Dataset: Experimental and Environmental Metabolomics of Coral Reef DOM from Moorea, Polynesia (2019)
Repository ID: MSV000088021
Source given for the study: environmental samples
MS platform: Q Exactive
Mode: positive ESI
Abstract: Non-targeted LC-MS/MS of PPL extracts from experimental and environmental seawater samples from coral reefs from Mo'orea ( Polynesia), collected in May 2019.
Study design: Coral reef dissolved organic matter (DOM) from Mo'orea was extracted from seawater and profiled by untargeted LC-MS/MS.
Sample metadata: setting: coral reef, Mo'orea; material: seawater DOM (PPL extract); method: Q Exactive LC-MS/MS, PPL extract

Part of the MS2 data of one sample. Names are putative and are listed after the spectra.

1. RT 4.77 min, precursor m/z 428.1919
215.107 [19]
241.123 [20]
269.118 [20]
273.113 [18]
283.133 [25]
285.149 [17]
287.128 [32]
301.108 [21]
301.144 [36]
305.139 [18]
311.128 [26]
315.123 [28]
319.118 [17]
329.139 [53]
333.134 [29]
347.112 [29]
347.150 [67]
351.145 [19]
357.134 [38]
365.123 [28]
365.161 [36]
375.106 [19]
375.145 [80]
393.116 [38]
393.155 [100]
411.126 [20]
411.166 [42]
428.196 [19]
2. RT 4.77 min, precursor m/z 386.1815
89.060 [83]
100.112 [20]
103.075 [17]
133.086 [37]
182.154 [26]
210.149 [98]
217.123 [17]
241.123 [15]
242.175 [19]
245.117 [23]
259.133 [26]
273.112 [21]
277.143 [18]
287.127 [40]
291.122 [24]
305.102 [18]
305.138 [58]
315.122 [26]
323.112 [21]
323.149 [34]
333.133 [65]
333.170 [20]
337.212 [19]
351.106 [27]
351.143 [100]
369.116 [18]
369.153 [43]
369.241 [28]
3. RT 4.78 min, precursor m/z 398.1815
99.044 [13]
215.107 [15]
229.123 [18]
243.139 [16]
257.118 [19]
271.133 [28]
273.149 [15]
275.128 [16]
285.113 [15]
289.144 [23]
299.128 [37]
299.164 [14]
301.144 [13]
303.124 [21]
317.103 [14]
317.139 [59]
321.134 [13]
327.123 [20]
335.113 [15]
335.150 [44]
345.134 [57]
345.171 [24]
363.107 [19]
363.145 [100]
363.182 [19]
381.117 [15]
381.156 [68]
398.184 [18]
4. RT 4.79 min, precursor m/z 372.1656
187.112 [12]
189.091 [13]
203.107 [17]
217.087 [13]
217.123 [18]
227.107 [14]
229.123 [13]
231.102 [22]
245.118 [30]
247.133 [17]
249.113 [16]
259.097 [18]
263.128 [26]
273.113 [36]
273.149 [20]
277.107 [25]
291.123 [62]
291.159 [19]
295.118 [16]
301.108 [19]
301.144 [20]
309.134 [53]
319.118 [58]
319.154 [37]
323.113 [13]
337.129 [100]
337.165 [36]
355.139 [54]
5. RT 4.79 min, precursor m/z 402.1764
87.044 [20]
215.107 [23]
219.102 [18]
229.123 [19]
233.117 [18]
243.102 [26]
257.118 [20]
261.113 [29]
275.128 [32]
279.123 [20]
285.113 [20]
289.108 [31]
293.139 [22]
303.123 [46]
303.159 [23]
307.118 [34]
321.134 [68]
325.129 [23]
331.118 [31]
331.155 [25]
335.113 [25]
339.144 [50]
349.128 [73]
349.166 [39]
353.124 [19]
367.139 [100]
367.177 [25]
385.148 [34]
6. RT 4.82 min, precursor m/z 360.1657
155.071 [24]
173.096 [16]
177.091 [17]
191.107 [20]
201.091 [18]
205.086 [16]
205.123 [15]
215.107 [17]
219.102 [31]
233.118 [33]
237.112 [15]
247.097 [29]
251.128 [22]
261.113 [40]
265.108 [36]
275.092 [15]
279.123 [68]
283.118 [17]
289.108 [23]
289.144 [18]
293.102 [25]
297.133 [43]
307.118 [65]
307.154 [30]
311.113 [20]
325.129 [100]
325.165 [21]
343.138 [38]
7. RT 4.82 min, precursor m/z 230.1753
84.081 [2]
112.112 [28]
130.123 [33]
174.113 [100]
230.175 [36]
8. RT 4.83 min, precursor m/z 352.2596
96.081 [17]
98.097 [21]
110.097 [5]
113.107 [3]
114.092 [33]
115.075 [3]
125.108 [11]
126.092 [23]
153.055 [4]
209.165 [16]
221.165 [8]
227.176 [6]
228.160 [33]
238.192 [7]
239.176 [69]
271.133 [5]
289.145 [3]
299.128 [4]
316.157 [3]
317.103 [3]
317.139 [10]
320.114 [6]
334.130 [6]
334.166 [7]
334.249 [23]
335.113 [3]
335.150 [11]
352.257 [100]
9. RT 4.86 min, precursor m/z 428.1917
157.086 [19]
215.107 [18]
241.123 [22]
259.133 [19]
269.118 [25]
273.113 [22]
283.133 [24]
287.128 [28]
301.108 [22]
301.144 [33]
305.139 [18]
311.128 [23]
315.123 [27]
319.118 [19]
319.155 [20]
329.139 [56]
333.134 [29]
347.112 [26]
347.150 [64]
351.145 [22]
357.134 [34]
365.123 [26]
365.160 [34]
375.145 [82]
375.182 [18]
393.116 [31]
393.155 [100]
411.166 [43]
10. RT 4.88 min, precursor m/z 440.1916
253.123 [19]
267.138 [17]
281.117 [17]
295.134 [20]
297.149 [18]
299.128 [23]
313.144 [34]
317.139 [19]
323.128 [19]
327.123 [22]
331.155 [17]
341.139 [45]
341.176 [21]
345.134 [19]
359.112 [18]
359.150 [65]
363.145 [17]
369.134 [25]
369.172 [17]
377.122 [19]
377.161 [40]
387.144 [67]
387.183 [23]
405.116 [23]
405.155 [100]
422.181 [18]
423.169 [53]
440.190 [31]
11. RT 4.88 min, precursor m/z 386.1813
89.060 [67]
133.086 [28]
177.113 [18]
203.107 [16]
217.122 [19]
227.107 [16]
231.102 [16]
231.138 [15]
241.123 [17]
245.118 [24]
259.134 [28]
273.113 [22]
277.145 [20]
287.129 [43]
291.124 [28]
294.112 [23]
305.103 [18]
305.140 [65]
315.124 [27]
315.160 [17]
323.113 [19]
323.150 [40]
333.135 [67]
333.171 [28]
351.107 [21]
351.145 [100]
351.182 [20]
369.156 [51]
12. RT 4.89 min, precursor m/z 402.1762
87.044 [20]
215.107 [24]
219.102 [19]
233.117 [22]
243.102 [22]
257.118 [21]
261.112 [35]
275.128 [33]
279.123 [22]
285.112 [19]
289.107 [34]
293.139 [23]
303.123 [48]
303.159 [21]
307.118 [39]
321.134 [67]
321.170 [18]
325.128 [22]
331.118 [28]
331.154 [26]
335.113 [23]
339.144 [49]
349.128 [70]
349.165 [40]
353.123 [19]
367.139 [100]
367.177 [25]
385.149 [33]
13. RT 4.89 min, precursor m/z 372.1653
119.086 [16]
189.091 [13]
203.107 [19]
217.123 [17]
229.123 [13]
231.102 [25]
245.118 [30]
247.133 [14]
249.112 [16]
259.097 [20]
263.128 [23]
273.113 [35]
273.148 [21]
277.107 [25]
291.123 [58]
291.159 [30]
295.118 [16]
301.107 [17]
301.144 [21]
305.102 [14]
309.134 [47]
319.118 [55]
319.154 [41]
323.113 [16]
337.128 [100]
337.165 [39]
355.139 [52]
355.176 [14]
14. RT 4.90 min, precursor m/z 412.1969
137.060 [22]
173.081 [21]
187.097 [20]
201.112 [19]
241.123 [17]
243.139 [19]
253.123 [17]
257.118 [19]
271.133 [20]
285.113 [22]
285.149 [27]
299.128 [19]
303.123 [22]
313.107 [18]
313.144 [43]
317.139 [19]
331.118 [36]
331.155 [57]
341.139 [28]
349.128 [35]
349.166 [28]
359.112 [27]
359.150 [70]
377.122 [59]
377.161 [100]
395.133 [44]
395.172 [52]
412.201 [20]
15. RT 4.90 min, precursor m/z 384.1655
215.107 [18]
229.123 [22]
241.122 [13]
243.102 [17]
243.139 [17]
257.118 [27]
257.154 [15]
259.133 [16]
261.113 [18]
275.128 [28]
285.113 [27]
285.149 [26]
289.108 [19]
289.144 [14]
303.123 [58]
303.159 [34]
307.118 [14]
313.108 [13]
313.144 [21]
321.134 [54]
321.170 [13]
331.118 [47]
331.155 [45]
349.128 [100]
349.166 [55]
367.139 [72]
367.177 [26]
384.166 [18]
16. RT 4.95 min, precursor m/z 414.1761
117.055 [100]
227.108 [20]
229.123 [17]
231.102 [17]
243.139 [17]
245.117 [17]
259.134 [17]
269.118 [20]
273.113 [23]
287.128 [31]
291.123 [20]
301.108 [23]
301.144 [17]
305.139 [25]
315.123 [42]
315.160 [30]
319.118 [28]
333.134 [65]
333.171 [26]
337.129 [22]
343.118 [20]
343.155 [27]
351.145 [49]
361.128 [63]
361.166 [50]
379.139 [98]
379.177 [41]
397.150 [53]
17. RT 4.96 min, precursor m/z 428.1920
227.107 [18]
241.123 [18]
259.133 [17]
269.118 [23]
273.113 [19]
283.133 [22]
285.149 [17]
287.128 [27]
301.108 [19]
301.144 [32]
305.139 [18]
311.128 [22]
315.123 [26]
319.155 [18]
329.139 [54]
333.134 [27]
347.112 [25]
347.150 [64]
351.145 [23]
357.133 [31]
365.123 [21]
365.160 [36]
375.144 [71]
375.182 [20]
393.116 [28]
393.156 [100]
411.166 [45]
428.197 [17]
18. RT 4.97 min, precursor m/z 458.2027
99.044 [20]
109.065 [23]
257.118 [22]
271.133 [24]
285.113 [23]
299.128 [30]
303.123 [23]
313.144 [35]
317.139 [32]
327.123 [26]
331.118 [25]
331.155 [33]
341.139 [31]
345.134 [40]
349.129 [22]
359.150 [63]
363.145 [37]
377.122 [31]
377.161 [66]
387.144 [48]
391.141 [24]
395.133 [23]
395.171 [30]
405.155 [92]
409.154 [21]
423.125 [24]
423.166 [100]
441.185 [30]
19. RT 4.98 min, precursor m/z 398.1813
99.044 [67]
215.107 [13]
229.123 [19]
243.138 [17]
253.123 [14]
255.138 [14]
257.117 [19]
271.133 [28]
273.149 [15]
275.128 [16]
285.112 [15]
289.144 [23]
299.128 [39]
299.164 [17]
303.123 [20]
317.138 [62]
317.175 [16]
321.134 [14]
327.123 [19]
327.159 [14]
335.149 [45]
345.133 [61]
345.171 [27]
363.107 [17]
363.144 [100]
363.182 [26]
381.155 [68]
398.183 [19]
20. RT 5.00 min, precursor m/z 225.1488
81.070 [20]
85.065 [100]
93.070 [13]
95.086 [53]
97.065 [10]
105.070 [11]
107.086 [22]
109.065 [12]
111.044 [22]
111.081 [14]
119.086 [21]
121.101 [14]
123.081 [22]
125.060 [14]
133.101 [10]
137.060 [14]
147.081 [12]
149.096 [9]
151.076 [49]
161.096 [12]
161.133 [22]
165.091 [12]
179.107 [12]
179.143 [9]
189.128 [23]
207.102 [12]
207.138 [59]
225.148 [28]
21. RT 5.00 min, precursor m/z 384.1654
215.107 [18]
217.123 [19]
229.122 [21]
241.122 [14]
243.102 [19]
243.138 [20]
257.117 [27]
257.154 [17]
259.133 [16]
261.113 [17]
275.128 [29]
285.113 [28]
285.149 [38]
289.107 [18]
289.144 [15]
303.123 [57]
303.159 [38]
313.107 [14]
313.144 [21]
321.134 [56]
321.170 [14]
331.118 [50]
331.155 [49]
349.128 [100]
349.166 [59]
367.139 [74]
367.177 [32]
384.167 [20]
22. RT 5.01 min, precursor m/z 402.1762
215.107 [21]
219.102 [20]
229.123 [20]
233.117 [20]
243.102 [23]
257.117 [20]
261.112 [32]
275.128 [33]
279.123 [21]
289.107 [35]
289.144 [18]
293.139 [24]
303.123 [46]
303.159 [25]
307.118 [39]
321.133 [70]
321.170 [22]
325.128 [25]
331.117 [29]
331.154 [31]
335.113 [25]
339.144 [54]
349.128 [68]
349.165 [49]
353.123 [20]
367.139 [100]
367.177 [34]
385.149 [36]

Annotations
1 (428.1919): Ion C20H30NO9+, likely [M+NH4]+ of C20H26O9; structure open.
Peak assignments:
215.107: C14H15O2+
269.118: C17H17O3+
283.133: C18H19O3+
285.149: C18H21O3+
287.128: C17H19O4+
301.108: C17H17O5+
301.144: C18H21O4+
305.139: C17H21O5+
311.128: C19H19O4+
315.123: C18H19O5+
319.118: C17H19O6+
329.139: C19H21O5+ loss of CH9NO4
333.134: C18H21O6+ loss of C2H9NO3
347.112: C18H19O7+ loss of C2H11NO2
347.150: C19H23O6+ loss of CH7NO3
351.145: C18H23O7+ loss of C2H7NO2
357.134: C20H21O6+ loss of H9NO3
365.123: C18H21O8+ loss of C2H9NO
365.161: C19H25O7+ loss of CH5NO2
375.145: C20H23O7+ loss of 2 H2O + NH3
393.155: C20H25O8+ loss of H2O + NH3
411.166: C20H27O9+ loss of NH3
428.196: precursor
2 (386.1815): Composition C18H28NO8+; not identified further.
Peak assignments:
89.060: C4H9O2+
103.075: C5H11O2+
133.086: C6H13O3+
182.154: C11H20NO+
210.149: C12H20NO2+
217.123: C14H17O2+
241.123: C16H17O2+
242.175: C13H24NO3+
245.117: C15H17O3+
259.133: C16H19O3+
273.112: C16H17O4+
277.143: C16H21O4+
287.127: C17H19O4+ loss of CH9NO4
291.122: C16H19O5+ loss of C2H9NO3
305.102: C16H17O6+ loss of C2H11NO2
323.149: C17H23O6+ loss of CH5NO2
351.143: C18H23O7+ loss of H2O + NH3
3 (398.1815): Composition C19H28NO8+; not identified further.
Peak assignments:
99.044: C5H7O2+
215.107: C14H15O2+
229.123: C15H17O2+
243.139: C16H19O2+
257.118: C16H17O3+
271.133: C17H19O3+
273.149: C17H21O3+
275.128: C16H19O4+
285.113: C17H17O4+
289.144: C17H21O4+
299.128: C18H19O4+ loss of CH9NO4
301.144: C18H21O4+ loss of CH7NO4
303.124: C17H19O5+ loss of C2H9NO3
317.103: C17H17O6+ loss of C2H11NO2
317.139: C18H21O5+ loss of CH7NO3
321.134: C17H21O6+ loss of C2H7NO2
327.123: C19H19O5+ loss of H9NO3
335.113: C17H19O7+ loss of C2H9NO
335.150: C18H23O6+ loss of CH5NO2
345.134: C19H21O6+ loss of 2 H2O + NH3
363.145: C19H23O7+ loss of H2O + NH3
381.156: C19H25O8+ loss of NH3
398.184: precursor
4 (372.1656): Ion C17H26NO8+, likely [M+NH4]+ of C17H22O8; structure open.
Peak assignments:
187.112: C13H15O+
189.091: C12H13O2+
203.107: C13H15O2+
217.123: C14H17O2+
227.107: C15H15O2+
229.123: C15H17O2+
231.102: C14H15O3+
245.118: C15H17O3+
247.133: C15H19O3+
249.113: C14H17O4+
259.097: C15H15O4+
263.128: C15H19O4+
273.113: C16H17O4+ loss of CH9NO4
277.107: C15H17O5+ loss of C2H9NO3
291.123: C16H19O5+ loss of CH7NO3
295.118: C15H19O6+ loss of C2H7NO2
301.108: C17H17O5+ loss of H9NO3
309.134: C16H21O6+ loss of CH5NO2
319.118: C17H19O6+ loss of 2 H2O + NH3
323.113: C16H19O7+ loss of CH7NO
337.129: C17H21O7+ loss of H2O + NH3
355.139: C17H23O8+ loss of NH3
5 (402.1764): Ion C18H28NO9+, likely [M+NH4]+ of C18H24O9; structure open.
Peak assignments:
87.044: C4H7O2+
215.107: C14H15O2+
219.102: C13H15O3+
229.123: C15H17O2+
233.117: C14H17O3+
243.102: C15H15O3+
257.118: C16H17O3+
261.113: C15H17O4+
275.128: C16H19O4+
279.123: C15H19O5+
285.113: C17H17O4+
289.108: C16H17O5+
293.139: C16H21O5+
303.123: C17H19O5+ loss of CH9NO4
307.118: C16H19O6+ loss of C2H9NO3
321.134: C17H21O6+ loss of CH7NO3
325.129: C16H21O7+ loss of C2H7NO2
331.118: C18H19O6+ loss of H9NO3
335.113: C17H19O7+ loss of CH9NO2
339.144: C17H23O7+ loss of CH5NO2
349.128: C18H21O7+ loss of 2 H2O + NH3
353.124: C17H21O8+ loss of CH7NO
367.139: C18H23O8+ loss of H2O + NH3
6 (360.1657): Ion C16H26NO8+, likely [M+NH4]+ of C16H22O8; structure open.
Peak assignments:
155.071: C8H11O3+
173.096: C12H13O+
177.091: C11H13O2+
191.107: C12H15O2+
201.091: C13H13O2+
205.123: C13H17O2+
215.107: C14H15O2+
219.102: C13H15O3+
233.118: C14H17O3+
237.112: C13H17O4+
247.097: C14H15O4+
251.128: C14H19O4+
261.113: C15H17O4+ loss of CH9NO4
265.108: C14H17O5+ loss of C2H9NO3
275.092: C15H15O5+ loss of CH11NO3
279.123: C15H19O5+ loss of CH7NO3
283.118: C14H19O6+ loss of C2H7NO2
289.108: C16H17O5+ loss of H9NO3
293.102: C15H17O6+ loss of CH9NO2
297.133: C15H21O6+ loss of CH5NO2
307.118: C16H19O6+ loss of 2 H2O + NH3
311.113: C15H19O7+ loss of CH7NO
325.129: C16H21O7+ loss of H2O + NH3
343.138: C16H23O8+ loss of NH3
7 (230.1753): Composition C12H24NO3+; not identified further. Likely class: Piperidines.
Peak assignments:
112.112: C7H14N+
130.123: C7H16NO+
174.113: C8H16NO3+ loss of C4H8
230.175: precursor
8 (352.2596): No confident match or formula.
9 (428.1917): Ion C20H30NO9+, likely [M+NH4]+ of C20H26O9; structure open.
Peak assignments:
157.086: C8H13O3+
215.107: C14H15O2+
259.133: C16H19O3+
269.118: C17H17O3+
283.133: C18H19O3+
287.128: C17H19O4+
301.108: C17H17O5+
301.144: C18H21O4+
305.139: C17H21O5+
311.128: C19H19O4+
315.123: C18H19O5+
319.118: C17H19O6+
319.155: C18H23O5+
329.139: C19H21O5+ loss of CH9NO4
333.134: C18H21O6+ loss of C2H9NO3
347.112: C18H19O7+ loss of C2H11NO2
347.150: C19H23O6+ loss of CH7NO3
351.145: C18H23O7+ loss of C2H7NO2
357.134: C20H21O6+ loss of H9NO3
365.123: C18H21O8+ loss of C2H9NO
365.160: C19H25O7+ loss of CH5NO2
375.145: C20H23O7+ loss of 2 H2O + NH3
393.155: C20H25O8+ loss of H2O + NH3
411.166: C20H27O9+ loss of NH3
10 (440.1916): Ion C21H30NO9+, likely [M+NH4]+ of C21H26O9; structure open.
Peak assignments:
267.138: C18H19O2+
281.117: C18H17O3+
295.134: C19H19O3+
297.149: C19H21O3+
299.128: C18H19O4+
313.144: C19H21O4+
317.139: C18H21O5+
323.128: C20H19O4+
327.123: C19H19O5+
331.155: C19H23O5+
341.139: C20H21O5+ loss of CH9NO4
345.134: C19H21O6+ loss of C2H9NO3
359.112: C19H19O7+ loss of C2H11NO2
359.150: C20H23O6+ loss of CH7NO3
363.145: C19H23O7+ loss of C2H7NO2
369.134: C21H21O6+ loss of H9NO3
377.122: C19H21O8+ loss of C2H9NO
377.161: C20H25O7+ loss of CH5NO2
387.144: C21H23O7+ loss of 2 H2O + NH3
405.155: C21H25O8+ loss of H2O + NH3
422.181: C21H28NO8+ loss of H2O
440.190: precursor
11 (386.1813): Ion C18H28NO8+, likely [M+NH4]+ of C18H24O8; structure open.
Peak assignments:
89.060: C4H9O2+
133.086: C6H13O3+
177.113: C8H17O4+
203.107: C13H15O2+
217.122: C14H17O2+
227.107: C15H15O2+
231.138: C15H19O2+
241.123: C16H17O2+
245.118: C15H17O3+
259.134: C16H19O3+
273.113: C16H17O4+
277.145: C16H21O4+
287.129: C17H19O4+ loss of CH9NO4
291.124: C16H19O5+ loss of C2H9NO3
305.103: C16H17O6+ loss of C2H11NO2
305.140: C17H21O5+ loss of CH7NO3
315.124: C18H19O5+ loss of H9NO3
323.113: C16H19O7+ loss of C2H9NO
333.135: C18H21O6+ loss of 2 H2O + NH3
351.145: C18H23O7+ loss of H2O + NH3
369.156: C18H25O8+ loss of NH3
12 (402.1762): Ion C18H28NO9+, likely [M+NH4]+ of C18H24O9; structure open.
Peak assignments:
87.044: C4H7O2+
215.107: C14H15O2+
219.102: C13H15O3+
233.117: C14H17O3+
243.102: C15H15O3+
257.118: C16H17O3+
261.112: C15H17O4+
275.128: C16H19O4+
279.123: C15H19O5+
285.112: C17H17O4+
289.107: C16H17O5+
293.139: C16H21O5+
303.123: C17H19O5+ loss of CH9NO4
307.118: C16H19O6+ loss of C2H9NO3
321.134: C17H21O6+ loss of CH7NO3
325.128: C16H21O7+ loss of C2H7NO2
331.118: C18H19O6+ loss of H9NO3
335.113: C17H19O7+ loss of CH9NO2
339.144: C17H23O7+ loss of CH5NO2
349.128: C18H21O7+ loss of 2 H2O + NH3
353.123: C17H21O8+ loss of CH7NO
367.139: C18H23O8+ loss of H2O + NH3
385.149: C18H25O9+ loss of NH3
13 (372.1653): Ion C17H26NO8+, likely [M+NH4]+ of C17H22O8; structure open.
Peak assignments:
119.086: C9H11+
189.091: C12H13O2+
203.107: C13H15O2+
217.123: C14H17O2+
229.123: C15H17O2+
231.102: C14H15O3+
245.118: C15H17O3+
247.133: C15H19O3+
249.112: C14H17O4+
259.097: C15H15O4+
263.128: C15H19O4+
273.113: C16H17O4+ loss of CH9NO4
277.107: C15H17O5+ loss of C2H9NO3
291.123: C16H19O5+ loss of CH7NO3
295.118: C15H19O6+ loss of C2H7NO2
301.107: C17H17O5+ loss of H9NO3
305.102: C16H17O6+ loss of CH9NO2
309.134: C16H21O6+ loss of CH5NO2
319.118: C17H19O6+ loss of 2 H2O + NH3
323.113: C16H19O7+ loss of CH7NO
337.128: C17H21O7+ loss of H2O + NH3
355.139: C17H23O8+ loss of NH3
14 (412.1969): Ion C20H30NO8+, likely [M+NH4]+ of C20H26O8; structure open.
Peak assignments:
137.060: C8H9O2+
173.081: C8H13O4+
187.097: C9H15O4+
201.112: C10H17O4+
243.139: C16H19O2+
253.123: C17H17O2+
271.133: C17H19O3+
285.113: C17H17O4+
285.149: C18H21O3+
299.128: C18H19O4+
303.123: C17H19O5+
313.107: C18H17O5+ loss of C2H13NO3
313.144: C19H21O4+ loss of CH9NO4
317.139: C18H21O5+ loss of C2H9NO3
331.118: C18H19O6+ loss of C2H11NO2
331.155: C19H23O5+ loss of CH7NO3
341.139: C20H21O5+ loss of H9NO3
349.128: C18H21O7+ loss of C2H9NO
349.166: C19H25O6+ loss of CH5NO2
359.150: C20H23O6+ loss of 2 H2O + NH3
377.161: C20H25O7+ loss of H2O + NH3
395.172: C20H27O8+ loss of NH3
412.201: precursor
15 (384.1655): Composition C18H26NO8+; not identified further.
Peak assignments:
215.107: C14H15O2+
229.123: C15H17O2+
241.122: C16H17O2+
243.102: C15H15O3+
243.139: C16H19O2+
257.118: C16H17O3+
257.154: C17H21O2+
259.133: C16H19O3+
261.113: C15H17O4+
275.128: C16H19O4+
285.113: C17H17O4+ loss of CH9NO4
289.108: C16H17O5+ loss of C2H9NO3
289.144: C17H21O4+ loss of CH5NO4
303.123: C17H19O5+ loss of CH7NO3
307.118: C16H19O6+ loss of C2H7NO2
313.108: C18H17O5+ loss of H9NO3
321.134: C17H21O6+ loss of CH5NO2
331.118: C18H19O6+ loss of 2 H2O + NH3
349.128: C18H21O7+ loss of H2O + NH3
367.139: C18H23O8+ loss of NH3
384.166: precursor
16 (414.1761): Ion C19H28NO9+, likely [M+NH4]+ of C19H24O9; structure open.
Peak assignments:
117.055: C5H9O3+
227.108: C15H15O2+
229.123: C15H17O2+
231.102: C14H15O3+
243.139: C16H19O2+
245.117: C15H17O3+
259.134: C16H19O3+
269.118: C17H17O3+
273.113: C16H17O4+
287.128: C17H19O4+
291.123: C16H19O5+
301.108: C17H17O5+
301.144: C18H21O4+
305.139: C17H21O5+
315.123: C18H19O5+ loss of CH9NO4
319.118: C17H19O6+ loss of C2H9NO3
333.134: C18H21O6+ loss of CH7NO3
337.129: C17H21O7+ loss of C2H7NO2
343.118: C19H19O6+ loss of H9NO3
351.145: C18H23O7+ loss of CH5NO2
361.128: C19H21O7+ loss of 2 H2O + NH3
379.139: C19H23O8+ loss of H2O + NH3
397.150: C19H25O9+ loss of NH3
17 (428.1920): Ion C20H30NO9+, likely [M+NH4]+ of C20H26O9; structure open.
Peak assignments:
227.107: C15H15O2+
259.133: C16H19O3+
269.118: C17H17O3+
283.133: C18H19O3+
285.149: C18H21O3+
287.128: C17H19O4+
301.108: C17H17O5+
301.144: C18H21O4+
305.139: C17H21O5+
311.128: C19H19O4+
315.123: C18H19O5+
319.155: C18H23O5+
329.139: C19H21O5+ loss of CH9NO4
333.134: C18H21O6+ loss of C2H9NO3
347.112: C18H19O7+ loss of C2H11NO2
347.150: C19H23O6+ loss of CH7NO3
351.145: C18H23O7+ loss of C2H7NO2
357.133: C20H21O6+ loss of H9NO3
365.123: C18H21O8+ loss of C2H9NO
365.160: C19H25O7+ loss of CH5NO2
375.144: C20H23O7+ loss of 2 H2O + NH3
393.156: C20H25O8+ loss of H2O + NH3
411.166: C20H27O9+ loss of NH3
428.197: precursor
18 (458.2027): Ion C21H32NO10+, likely [M+NH4]+ of C21H28O10; structure open.
Peak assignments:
99.044: C5H7O2+
109.065: C7H9O+
299.128: C18H19O4+
313.144: C19H21O4+
317.139: C18H21O5+
327.123: C19H19O5+
331.118: C18H19O6+
331.155: C19H23O5+
341.139: C20H21O5+
345.134: C19H21O6+
349.129: C18H21O7+
359.150: C20H23O6+ loss of CH9NO4
363.145: C19H23O7+ loss of C2H9NO3
377.161: C20H25O7+ loss of CH7NO3
387.144: C21H23O7+ loss of H9NO3
395.133: C19H23O9+ loss of C2H9NO
395.171: C20H27O8+ loss of CH5NO2
405.155: C21H25O8+ loss of 2 H2O + NH3
423.166: C21H27O9+ loss of H2O + NH3
19 (398.1813): Composition C19H28NO8+; not identified further.
Peak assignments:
99.044: C5H7O2+
215.107: C14H15O2+
229.123: C15H17O2+
243.138: C16H19O2+
253.123: C17H17O2+
255.138: C17H19O2+
257.117: C16H17O3+
271.133: C17H19O3+
273.149: C17H21O3+
275.128: C16H19O4+
285.112: C17H17O4+
289.144: C17H21O4+
299.128: C18H19O4+ loss of CH9NO4
303.123: C17H19O5+ loss of C2H9NO3
317.138: C18H21O5+ loss of CH7NO3
321.134: C17H21O6+ loss of C2H7NO2
327.123: C19H19O5+ loss of H9NO3
335.149: C18H23O6+ loss of CH5NO2
345.133: C19H21O6+ loss of 2 H2O + NH3
363.144: C19H23O7+ loss of H2O + NH3
381.155: C19H25O8+ loss of NH3
398.183: precursor
20 (225.1488): Composition C13H21O3+; not identified further.
Peak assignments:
81.070: C6H9+
85.065: C5H9O+
93.070: C7H9+
95.086: C7H11+
97.065: C6H9O+
105.070: C8H9+
107.086: C8H11+
109.065: C7H9O+
111.044: C6H7O2+
111.081: C7H11O+
119.086: C9H11+
121.101: C9H13+
123.081: C8H11O+
125.060: C7H9O2+
133.101: C10H13+ loss of C3H8O3
137.060: C8H9O2+ loss of C5H12O
147.081: C10H11O+ loss of C3H10O2
149.096: C10H13O+ loss of C3H8O2
151.076: C9H11O2+ loss of C4H10O
161.096: C11H13O+ loss of C2H8O2
161.133: C12H17+ loss of CH2O2 + H2O
165.091: C10H13O2+ loss of C3H8O
179.107: C11H15O2+ loss of C2H6O
179.143: C12H19O+ loss of CH2O2
189.128: C13H17O+ loss of 2 H2O
207.138: C13H19O2+ loss of H2O
225.148: precursor
21 (384.1654): Ion C18H26NO8+, likely [M+NH4]+ of C18H22O8; structure open.
Peak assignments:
215.107: C14H15O2+
217.123: C14H17O2+
229.122: C15H17O2+
241.122: C16H17O2+
243.102: C15H15O3+
243.138: C16H19O2+
257.117: C16H17O3+
257.154: C17H21O2+
259.133: C16H19O3+
261.113: C15H17O4+
275.128: C16H19O4+
285.113: C17H17O4+ loss of CH9NO4
289.107: C16H17O5+ loss of C2H9NO3
289.144: C17H21O4+ loss of CH5NO4
303.123: C17H19O5+ loss of CH7NO3
313.107: C18H17O5+ loss of H9NO3
321.134: C17H21O6+ loss of CH5NO2
331.118: C18H19O6+ loss of 2 H2O + NH3
349.128: C18H21O7+ loss of H2O + NH3
367.139: C18H23O8+ loss of NH3
384.167: precursor
22 (402.1762): Ion C18H28NO9+, likely [M+NH4]+ of C18H24O9; structure open.
Peak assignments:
215.107: C14H15O2+
219.102: C13H15O3+
229.123: C15H17O2+
233.117: C14H17O3+
243.102: C15H15O3+
257.117: C16H17O3+
261.112: C15H17O4+
275.128: C16H19O4+
279.123: C15H19O5+
289.107: C16H17O5+
289.144: C17H21O4+
293.139: C16H21O5+
303.123: C17H19O5+ loss of CH9NO4
307.118: C16H19O6+ loss of C2H9NO3
321.133: C17H21O6+ loss of CH7NO3
325.128: C16H21O7+ loss of C2H7NO2
331.117: C18H19O6+ loss of H9NO3
335.113: C17H19O7+ loss of CH9NO2
339.144: C17H23O7+ loss of CH5NO2
349.128: C18H21O7+ loss of 2 H2O + NH3
353.123: C17H21O8+ loss of CH7NO
367.139: C18H23O8+ loss of H2O + NH3
385.149: C18H25O9+ loss of NH3
